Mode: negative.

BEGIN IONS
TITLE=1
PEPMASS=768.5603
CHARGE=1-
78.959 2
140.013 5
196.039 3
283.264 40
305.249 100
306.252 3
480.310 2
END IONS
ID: Ion C43H79NO8P-, likely [M-H]- of C43H80NO8P; structure open. Confidence 0.99. Eluted at 1275 s. CE 30.
Annotated peaks: 140.013 = C2H7NO4P-; 283.264 = C18H35O2-; 305.249 = C20H33O2-

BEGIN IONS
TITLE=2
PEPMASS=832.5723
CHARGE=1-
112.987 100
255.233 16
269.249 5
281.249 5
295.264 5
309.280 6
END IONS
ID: Not annotated. Eluted at 1277 s. CE 30.

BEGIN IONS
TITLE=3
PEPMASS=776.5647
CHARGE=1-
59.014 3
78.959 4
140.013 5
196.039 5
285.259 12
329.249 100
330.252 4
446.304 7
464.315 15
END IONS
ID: Ion C45H79NO7P-, likely [M-H]- of C45H80NO7P; structure open. Confidence 1.00. Eluted at 1279 s. CE 30.
Annotated peaks: 78.959 = O3P-; 140.013 = C2H7NO4P-; 196.039 = C5H11NO5P-; 285.259 = C21H33-; 329.249 = C22H33O2-; 446.304 = C23H45NO5P-; 464.315 = C23H47NO6P-

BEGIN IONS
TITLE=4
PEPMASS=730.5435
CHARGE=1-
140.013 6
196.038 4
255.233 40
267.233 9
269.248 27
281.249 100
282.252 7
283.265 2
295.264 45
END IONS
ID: Level 3: PE 35:1 | C40H78NO8P | [M-H]-. Eluted at 1279 s. CE 30.
Annotated peaks: 140.013 = C2H7NO4P-; 196.038 = C5H11NO5P-; 255.233 = C16H31O2-; 267.233 = C17H31O2-; 269.248 = C17H33O2-; 281.249 = C18H33O2-; 295.264 = C19H35O2-

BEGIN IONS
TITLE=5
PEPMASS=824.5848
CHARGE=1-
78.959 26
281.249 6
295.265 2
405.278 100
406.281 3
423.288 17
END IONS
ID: The ion is C46H83NO9P-. Confidence 0.99. Eluted at 1283 s. CE 30.
Annotated peaks: 78.959 = O3P-; 281.249 = C18H33O2-; 405.278 = C21H42O5P-; 423.288 = C21H44O6P-

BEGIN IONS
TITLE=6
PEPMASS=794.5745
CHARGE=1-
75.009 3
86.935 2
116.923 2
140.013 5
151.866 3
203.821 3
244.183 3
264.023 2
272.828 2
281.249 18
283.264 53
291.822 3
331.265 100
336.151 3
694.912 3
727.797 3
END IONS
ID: PE 18:0_22:4, C45H82NO8P, [M-H]-; phosphatidylethanolamine by its class-specific fragments. Chain lengths come from the fragments; sn-positions and double-bond positions are open. Eluted at 1284 s. CE 30.
Annotated peaks: 140.013 = C2H7NO4P-; 281.249 = C18H33O2-; 283.264 = C18H35O2-; 331.265 = C22H35O2-

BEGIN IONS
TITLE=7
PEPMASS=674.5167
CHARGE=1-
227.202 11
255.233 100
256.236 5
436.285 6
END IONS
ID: Ion C37H73NO7P-, likely [M-H]- of C37H74NO7P; structure open. Confidence 0.95. Eluted at 1287 s. CE 30.
Annotated peaks: 227.202 = C14H27O2-; 255.233 = C16H31O2-; 436.285 = C21H43NO6P-

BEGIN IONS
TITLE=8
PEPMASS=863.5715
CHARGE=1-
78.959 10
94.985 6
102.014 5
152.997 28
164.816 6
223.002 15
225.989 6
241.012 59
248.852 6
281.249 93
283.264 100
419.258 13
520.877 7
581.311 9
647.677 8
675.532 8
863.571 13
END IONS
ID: Ion C45H84O13P-, likely [M-H]- of C45H85O13P; structure open. Confidence 0.98. Eluted at 1287 s. CE 30.
Annotated peaks: 78.959 = O3P-; 152.997 = C3H6O5P-; 223.002 = C6H8O7P-; 241.012 = C6H10O8P-; 281.249 = C18H33O2-; 283.264 = C18H35O2-; 581.311 = C27H50O11P-; 675.532 = C38H76O7P-; 863.571 = C45H84O13P- (precursor)

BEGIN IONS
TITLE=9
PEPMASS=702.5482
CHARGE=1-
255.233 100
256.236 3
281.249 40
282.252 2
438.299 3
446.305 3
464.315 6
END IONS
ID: Ion C39H77NO7P-, likely [M-H]- of C39H78NO7P; structure open. Confidence 0.99. Eluted at 1292 s. CE 30.
Annotated peaks: 255.233 = C16H31O2-; 281.249 = C18H33O2-; 464.315 = C23H47NO6P-

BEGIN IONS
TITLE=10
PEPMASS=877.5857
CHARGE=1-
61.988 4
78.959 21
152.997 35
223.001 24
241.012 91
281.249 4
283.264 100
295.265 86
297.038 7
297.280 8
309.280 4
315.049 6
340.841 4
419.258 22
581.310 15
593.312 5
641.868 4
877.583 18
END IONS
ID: phosphatidylinositol; PI 18:0_19:1; C46H87O13P; [M-H]-. Double-bond positions are not determined. Eluted at 1296 s. CE 30.
Annotated peaks: 78.959 = O3P-; 152.997 = C3H6O5P-; 223.001 = C6H8O7P-; 241.012 = C6H10O8P-; 281.249 = C18H33O2-; 283.264 = C18H35O2-; 295.265 = C19H35O2-; 297.038 = C9H14O9P-; 297.280 = C19H37O2-; 309.280 = C20H37O2-; 315.049 = C9H16O10P-; 581.310 = C27H50O11P-; 593.312 = C28H50O11P-; 877.583 = C46H86O13P- (precursor)

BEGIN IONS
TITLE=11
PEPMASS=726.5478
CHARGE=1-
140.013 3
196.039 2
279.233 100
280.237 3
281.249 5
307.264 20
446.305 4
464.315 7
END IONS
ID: Ion C41H77NO7P-, likely [M-H]- of C41H78NO7P; structure open. Likely class: Glycerophospholipids. Confidence 0.96. Eluted at 1303 s. CE 30.
Annotated peaks: 279.233 = C18H31O2-; 281.249 = C18H33O2-; 307.264 = C20H35O2-; 464.315 = C23H47NO6P-

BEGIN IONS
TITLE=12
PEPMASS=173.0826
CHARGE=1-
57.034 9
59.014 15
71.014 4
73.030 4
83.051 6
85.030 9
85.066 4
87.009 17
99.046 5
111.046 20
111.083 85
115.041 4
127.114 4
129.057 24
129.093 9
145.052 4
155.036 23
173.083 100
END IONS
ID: Ion C8H13O4-, likely [M-H]- of C8H14O4; structure open. Confidence 0.90. Eluted at 1303 s. CE 30.
Annotated peaks: 57.034 = C3H5O-; 59.014 = C2H3O2-; 71.014 = C3H3O2-; 73.030 = C3H5O2-; 83.051 = C5H7O-; 85.030 = C4H5O2-; 85.066 = C5H9O-; 87.009 = C3H3O3-; 111.046 = C6H7O2-; 111.083 = C7H11O-; 115.041 = C5H7O3-; 129.057 = C6H9O3-; 145.052 = C6H9O4-; 173.083 = C8H13O4- (precursor)

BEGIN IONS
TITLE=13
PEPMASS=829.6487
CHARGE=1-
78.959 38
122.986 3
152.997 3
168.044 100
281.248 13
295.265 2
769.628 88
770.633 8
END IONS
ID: sphingomyelin; SM 40:2;O2; C45H89N2O6P; [M+HCOO]-. Eluted at 1305 s. CE 30.
Annotated peaks: 78.959 = O3P-; 168.044 = C4H11NO4P-; 281.248 = C18H33O2-

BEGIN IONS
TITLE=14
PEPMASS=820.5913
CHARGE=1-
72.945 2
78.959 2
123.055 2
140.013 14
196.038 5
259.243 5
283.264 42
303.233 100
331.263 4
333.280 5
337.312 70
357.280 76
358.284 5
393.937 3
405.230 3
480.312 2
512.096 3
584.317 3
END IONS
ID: Lipid PE 42:5 (C47H84NO8P, [M-H]-); chains and positions are not fixed. Confidence 0.97. Eluted at 1305 s. CE 30.
Annotated peaks: 140.013 = C2H7NO4P-; 196.038 = C5H11NO5P-; 259.243 = C19H31-; 283.264 = C18H35O2-; 303.233 = C20H31O2-; 333.280 = C22H37O2-; 337.312 = C22H41O2-; 357.280 = C24H37O2-

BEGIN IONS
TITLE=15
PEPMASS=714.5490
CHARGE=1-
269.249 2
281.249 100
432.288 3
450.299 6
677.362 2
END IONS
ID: Ion C40H77NO7P-, likely [M-H]- of C40H78NO7P; structure open. Likely class: Glycerophospholipids. Confidence 0.97. Eluted at 1306 s. CE 30.
Annotated peaks: 281.249 = C18H33O2-; 450.299 = C22H45NO6P-

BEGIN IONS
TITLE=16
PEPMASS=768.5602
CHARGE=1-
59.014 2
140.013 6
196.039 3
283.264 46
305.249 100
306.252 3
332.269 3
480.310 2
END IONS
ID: Ion C43H79NO8P-, likely [M-H]- of C43H80NO8P; structure open. Confidence 1.00. Eluted at 1308 s. CE 30.
Annotated peaks: 140.013 = C2H7NO4P-; 283.264 = C18H35O2-; 305.249 = C20H33O2-

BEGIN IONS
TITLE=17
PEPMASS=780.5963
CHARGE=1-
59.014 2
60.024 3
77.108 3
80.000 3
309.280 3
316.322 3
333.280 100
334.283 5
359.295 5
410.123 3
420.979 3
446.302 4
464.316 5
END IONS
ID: Ion C45H83NO7P-, likely [M-H]- of C45H84NO7P; structure open. Confidence 0.96. Eluted at 1315 s. CE 30.
Annotated peaks: 333.280 = C22H37O2-; 359.295 = C24H39O2-; 464.316 = C23H47NO6P-

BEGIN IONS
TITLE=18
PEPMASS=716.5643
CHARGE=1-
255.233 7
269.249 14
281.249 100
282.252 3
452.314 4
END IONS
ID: Ion C40H79NO7P-, likely [M-H]- of C40H80NO7P; structure open. Confidence 0.94. Eluted at 1319 s. CE 30.
Annotated peaks: 255.233 = C16H31O2-; 269.249 = C17H33O2-; 281.249 = C18H33O2-

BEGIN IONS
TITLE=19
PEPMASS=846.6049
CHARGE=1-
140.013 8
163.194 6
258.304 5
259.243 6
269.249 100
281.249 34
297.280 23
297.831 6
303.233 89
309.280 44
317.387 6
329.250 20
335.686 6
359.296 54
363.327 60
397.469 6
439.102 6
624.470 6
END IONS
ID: Lipid: PE 20:4_24:2 (C49H86NO8P, [M-H]-). Chain lengths come from the fragments; sn-positions and double-bond positions are open. Eluted at 1322 s. CE 30.
Annotated peaks: 140.013 = C2H7NO4P-; 259.243 = C19H31-; 269.249 = C17H33O2-; 281.249 = C18H33O2-; 297.280 = C19H37O2-; 303.233 = C20H31O2-; 309.280 = C20H37O2-; 329.250 = C22H33O2-; 359.296 = C24H39O2-; 363.327 = C24H43O2-

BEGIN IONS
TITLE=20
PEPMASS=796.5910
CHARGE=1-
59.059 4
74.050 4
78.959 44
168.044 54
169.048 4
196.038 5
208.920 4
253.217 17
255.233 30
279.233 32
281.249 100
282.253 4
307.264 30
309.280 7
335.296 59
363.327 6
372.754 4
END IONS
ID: Ion C45H83NO8P-, likely [M-H]- of C45H84NO8P; structure open. Confidence 0.95. Eluted at 1322 s. CE 30.
Annotated peaks: 78.959 = O3P-; 168.044 = C4H11NO4P-; 196.038 = C5H11NO5P-; 253.217 = C16H29O2-; 255.233 = C16H31O2-; 279.233 = C18H31O2-; 281.249 = C18H33O2-; 307.264 = C20H35O2-; 309.280 = C20H37O2-; 335.296 = C22H39O2-; 363.327 = C24H43O2-

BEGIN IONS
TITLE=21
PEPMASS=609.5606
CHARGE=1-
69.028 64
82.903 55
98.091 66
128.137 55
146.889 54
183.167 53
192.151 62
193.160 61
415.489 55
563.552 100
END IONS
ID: No annotation. Eluted at 1325 s. CE 30.

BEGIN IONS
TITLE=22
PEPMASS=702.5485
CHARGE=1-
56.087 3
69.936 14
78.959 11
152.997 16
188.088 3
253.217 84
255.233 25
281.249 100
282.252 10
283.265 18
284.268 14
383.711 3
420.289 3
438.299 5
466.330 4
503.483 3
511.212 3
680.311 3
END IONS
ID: Ion C39H77NO7P-, likely [M-H]- of C39H78NO7P; structure open. Confidence 0.95. Eluted at 1325 s. CE 30.
Annotated peaks: 78.959 = O3P-; 152.997 = C3H6O5P-; 253.217 = C16H29O2-; 255.233 = C16H31O2-; 281.249 = C18H33O2-; 283.265 = C18H35O2-; 438.299 = C21H45NO6P-; 466.330 = C23H49NO6P-

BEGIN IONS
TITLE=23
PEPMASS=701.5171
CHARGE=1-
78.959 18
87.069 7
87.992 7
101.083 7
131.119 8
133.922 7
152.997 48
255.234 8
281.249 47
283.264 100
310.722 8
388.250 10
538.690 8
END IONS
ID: Ion C39H74O8P-, likely [M-H]- of C39H75O8P; structure open. Confidence 0.95. Eluted at 1335 s. CE 30.
Annotated peaks: 78.959 = O3P-; 152.997 = C3H6O5P-; 255.234 = C16H31O2-; 281.249 = C18H33O2-; 283.264 = C18H35O2-

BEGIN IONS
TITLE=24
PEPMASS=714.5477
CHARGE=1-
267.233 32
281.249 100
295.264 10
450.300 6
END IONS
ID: Ion C40H77NO7P-, likely [M-H]- of C40H78NO7P; structure open. Likely class: Glycerophospholipids. Confidence 0.99. Eluted at 1340 s. CE 30.
Annotated peaks: 267.233 = C17H31O2-; 281.249 = C18H33O2-; 295.264 = C19H35O2-; 450.300 = C22H45NO6P-

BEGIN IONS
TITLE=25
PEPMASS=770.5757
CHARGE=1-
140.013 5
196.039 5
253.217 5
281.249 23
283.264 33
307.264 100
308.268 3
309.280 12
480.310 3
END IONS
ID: Ion C43H81NO8P-, likely [M-H]- of C43H82NO8P; structure open. Likely class: Glycerophospholipids. Confidence 1.00. Eluted at 1343 s. CE 30.
Annotated peaks: 140.013 = C2H7NO4P-; 196.039 = C5H11NO5P-; 253.217 = C16H29O2-; 281.249 = C18H33O2-; 283.264 = C18H35O2-; 307.264 = C20H35O2-; 309.280 = C20H37O2-

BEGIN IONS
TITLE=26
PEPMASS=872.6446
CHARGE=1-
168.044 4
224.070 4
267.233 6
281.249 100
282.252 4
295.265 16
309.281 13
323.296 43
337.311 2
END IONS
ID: Tentative composition C48H91NO10P-. Eluted at 1343 s. CE 30.
Annotated peaks: 267.233 = C17H31O2-; 281.249 = C18H33O2-; 295.265 = C19H35O2-; 309.281 = C20H37O2-; 323.296 = C21H39O2-

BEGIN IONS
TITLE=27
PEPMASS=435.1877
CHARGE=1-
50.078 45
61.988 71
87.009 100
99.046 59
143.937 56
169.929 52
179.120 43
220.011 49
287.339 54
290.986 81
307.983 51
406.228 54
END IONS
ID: Not annotated. Eluted at 1349 s. CE 30.

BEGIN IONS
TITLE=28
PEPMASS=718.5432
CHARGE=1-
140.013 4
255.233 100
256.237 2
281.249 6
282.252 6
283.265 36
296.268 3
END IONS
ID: Fragments are those of a phosphatidylethanolamine. Mass fits PE 16:0_18:0, C39H78NO8P, as [M-H]-. Eluted at 1353 s. CE 30.
Annotated peaks: 140.013 = C2H7NO4P-; 255.233 = C16H31O2-; 281.249 = C18H33O2-; 283.265 = C18H35O2-

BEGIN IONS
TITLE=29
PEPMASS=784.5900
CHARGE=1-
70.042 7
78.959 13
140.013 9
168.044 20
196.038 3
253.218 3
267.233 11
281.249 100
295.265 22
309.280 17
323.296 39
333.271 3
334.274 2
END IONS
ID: phosphatidylethanolamine; PE 39:2; C44H84NO8P; [M-H]-. Sum composition; the individual chains are not resolved. Eluted at 1363 s. CE 30.
Annotated peaks: 78.959 = O3P-; 140.013 = C2H7NO4P-; 168.044 = C4H11NO4P-; 267.233 = C17H31O2-; 281.249 = C18H33O2-; 295.265 = C19H35O2-; 309.280 = C20H37O2-; 323.296 = C21H39O2-

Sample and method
Sample origin: Homo sapiens
MS platform: Thermo Q Exactive Orbitrap
Run details: material: pancreatic cancer cells; strain: MiaPaCa-2; extract: methanol/MTBE/water lipid extraction (upper MTBE phase); chromatography: Reversed phase; Cadenza CD-C18 HPLC column (3.0 μm) 2.0 mm i.d. x 150 mm length (Imtakt, CD025)
Title: The effects of cystine limitation stress adaptation (CLSA) to lipidomics changes in pancreatic cancer cells
